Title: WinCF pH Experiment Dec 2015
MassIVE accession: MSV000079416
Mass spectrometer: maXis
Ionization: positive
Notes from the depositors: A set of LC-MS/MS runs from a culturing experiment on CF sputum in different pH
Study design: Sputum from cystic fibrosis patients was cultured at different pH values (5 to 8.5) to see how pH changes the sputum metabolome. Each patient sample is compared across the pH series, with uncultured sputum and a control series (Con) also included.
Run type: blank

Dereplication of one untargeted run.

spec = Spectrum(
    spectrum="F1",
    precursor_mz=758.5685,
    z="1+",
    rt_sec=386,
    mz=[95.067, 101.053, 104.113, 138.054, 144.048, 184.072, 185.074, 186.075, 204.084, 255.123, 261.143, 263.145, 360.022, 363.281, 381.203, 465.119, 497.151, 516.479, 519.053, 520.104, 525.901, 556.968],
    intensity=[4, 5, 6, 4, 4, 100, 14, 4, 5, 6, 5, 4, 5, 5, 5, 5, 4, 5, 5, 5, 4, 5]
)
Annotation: phosphatidylcholine; PC 34:2; C42H80NO8P; [M+H]+.

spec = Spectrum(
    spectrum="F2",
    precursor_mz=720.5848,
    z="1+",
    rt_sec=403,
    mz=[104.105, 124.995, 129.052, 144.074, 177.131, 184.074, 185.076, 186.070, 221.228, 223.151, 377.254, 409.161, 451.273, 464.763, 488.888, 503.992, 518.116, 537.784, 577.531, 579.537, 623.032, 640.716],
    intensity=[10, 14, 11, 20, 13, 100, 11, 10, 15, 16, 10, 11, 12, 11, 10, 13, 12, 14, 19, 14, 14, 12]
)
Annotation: Level 3: PC O-32:0 | C40H82NO7P | [M+H]+. Sum composition; the individual chains are not resolved.

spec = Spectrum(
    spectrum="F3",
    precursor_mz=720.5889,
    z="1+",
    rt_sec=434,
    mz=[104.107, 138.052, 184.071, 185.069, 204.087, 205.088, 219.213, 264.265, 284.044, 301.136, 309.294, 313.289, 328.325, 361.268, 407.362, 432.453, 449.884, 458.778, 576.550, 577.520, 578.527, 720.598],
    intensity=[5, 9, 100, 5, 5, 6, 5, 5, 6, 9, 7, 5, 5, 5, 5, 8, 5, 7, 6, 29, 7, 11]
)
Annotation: Peaks explained: 577.520 C37H69O4+, 432.453 C30H58N+. ether phosphatidylcholine; PC O-32:0; C40H82NO7P; [M+H]+.

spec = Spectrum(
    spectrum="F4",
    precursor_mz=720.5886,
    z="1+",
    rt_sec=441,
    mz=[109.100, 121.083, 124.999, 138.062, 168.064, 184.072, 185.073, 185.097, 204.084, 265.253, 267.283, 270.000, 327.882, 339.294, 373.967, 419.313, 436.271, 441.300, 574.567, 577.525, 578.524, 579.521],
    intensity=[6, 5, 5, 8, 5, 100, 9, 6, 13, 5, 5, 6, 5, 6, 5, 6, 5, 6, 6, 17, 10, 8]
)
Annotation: Main product ions: 578.524 C33H73NO4P+, 109.100 C8H13+. ether phosphatidylcholine; PC O-32:0; C40H82NO7P; [M+H]+. Only the total of carbons and double bonds is known.

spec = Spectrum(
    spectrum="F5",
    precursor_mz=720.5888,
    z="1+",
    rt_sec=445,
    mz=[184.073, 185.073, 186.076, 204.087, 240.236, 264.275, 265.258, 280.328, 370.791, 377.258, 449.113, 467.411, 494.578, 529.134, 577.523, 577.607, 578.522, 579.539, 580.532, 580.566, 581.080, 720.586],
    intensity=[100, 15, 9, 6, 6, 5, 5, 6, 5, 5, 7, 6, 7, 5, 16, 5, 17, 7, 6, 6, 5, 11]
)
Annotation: Assigned ions: 580.566 C37H74NO3+, 578.522 C33H73NO4P+. [M+H]+ of PC O-32:0, C40H82NO7P (rule-based lipid annotation). Sum composition; the individual chains are not resolved.

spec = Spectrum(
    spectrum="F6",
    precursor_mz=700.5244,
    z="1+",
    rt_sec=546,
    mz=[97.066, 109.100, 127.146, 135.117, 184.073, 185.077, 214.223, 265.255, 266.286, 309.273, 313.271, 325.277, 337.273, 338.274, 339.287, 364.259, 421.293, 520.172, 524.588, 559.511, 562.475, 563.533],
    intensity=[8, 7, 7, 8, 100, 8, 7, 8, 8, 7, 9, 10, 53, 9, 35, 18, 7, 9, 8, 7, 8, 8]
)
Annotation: Main product ions: 339.287 C21H39O3+, 337.273 C21H37O3+, 313.271 C19H37O3+, 135.117 C10H15+, 109.100 C8H13+. Ion formula probably C39H75NO7P+. (p = 0.59)

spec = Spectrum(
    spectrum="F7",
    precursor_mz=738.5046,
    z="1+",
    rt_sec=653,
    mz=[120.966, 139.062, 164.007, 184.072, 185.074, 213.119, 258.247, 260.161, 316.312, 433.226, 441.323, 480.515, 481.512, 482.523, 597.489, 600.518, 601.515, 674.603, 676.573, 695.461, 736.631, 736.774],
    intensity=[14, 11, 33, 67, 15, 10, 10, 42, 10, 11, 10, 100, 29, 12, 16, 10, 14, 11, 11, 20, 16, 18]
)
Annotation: Fragment formulas: 695.461 C39H68O8P+, 597.489 C39H65O4+, 480.515 C32H66NO+. Formula only (level 4): ion C41H73NO8P+; adduct uncertain.

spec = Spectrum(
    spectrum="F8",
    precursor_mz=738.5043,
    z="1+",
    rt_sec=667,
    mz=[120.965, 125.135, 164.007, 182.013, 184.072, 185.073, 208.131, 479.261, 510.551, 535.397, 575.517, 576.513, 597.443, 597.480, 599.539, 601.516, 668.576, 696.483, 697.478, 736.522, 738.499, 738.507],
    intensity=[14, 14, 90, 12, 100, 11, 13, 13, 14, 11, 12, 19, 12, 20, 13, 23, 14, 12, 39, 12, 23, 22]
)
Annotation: Fragment formulas: 697.478 C39H70O8P+, 601.516 C39H69O4+, 599.539 C40H71O3+. Precursor ion composition C41H73NO8P+; no structure assigned.

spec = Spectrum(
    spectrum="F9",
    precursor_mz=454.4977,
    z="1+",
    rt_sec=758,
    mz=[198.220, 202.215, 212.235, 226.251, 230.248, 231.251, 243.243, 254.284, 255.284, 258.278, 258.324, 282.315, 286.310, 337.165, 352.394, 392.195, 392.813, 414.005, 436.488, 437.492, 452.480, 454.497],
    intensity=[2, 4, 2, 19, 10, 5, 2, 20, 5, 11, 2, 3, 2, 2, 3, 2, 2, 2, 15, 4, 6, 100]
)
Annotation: Fragment formulas: 436.488 C30H62N+, 258.278 C16H36NO+, 254.284 C17H36N+, 226.251 C15H32N+. Likely formula C30H63NO ([M+H]+, ion C30H64NO+). (p = 0.90).
Chance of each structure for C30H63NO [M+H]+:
27% N-tetradecylhexadecan-1-amine oxide, CCCCCCCCCCCCCCCC[NH+]([O-])CCCCCCCCCCCCCC
3% CCCCCCCCCCCCCCCCCC[NH+]([O-])CCCCCCCCCCCC (in silico)
70% not listed

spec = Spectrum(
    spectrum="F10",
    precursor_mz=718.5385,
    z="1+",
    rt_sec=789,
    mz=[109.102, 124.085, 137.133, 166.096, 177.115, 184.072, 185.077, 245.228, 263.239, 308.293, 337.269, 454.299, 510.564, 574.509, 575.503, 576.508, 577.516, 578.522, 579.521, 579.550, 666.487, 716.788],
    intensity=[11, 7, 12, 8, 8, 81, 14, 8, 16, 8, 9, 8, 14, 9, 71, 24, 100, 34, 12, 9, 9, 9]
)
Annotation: Main product ions: 577.516 C37H69O4+, 575.503 C37H67O4+. Composition C39H77NO8P+; not identified further. (p = 0.99)
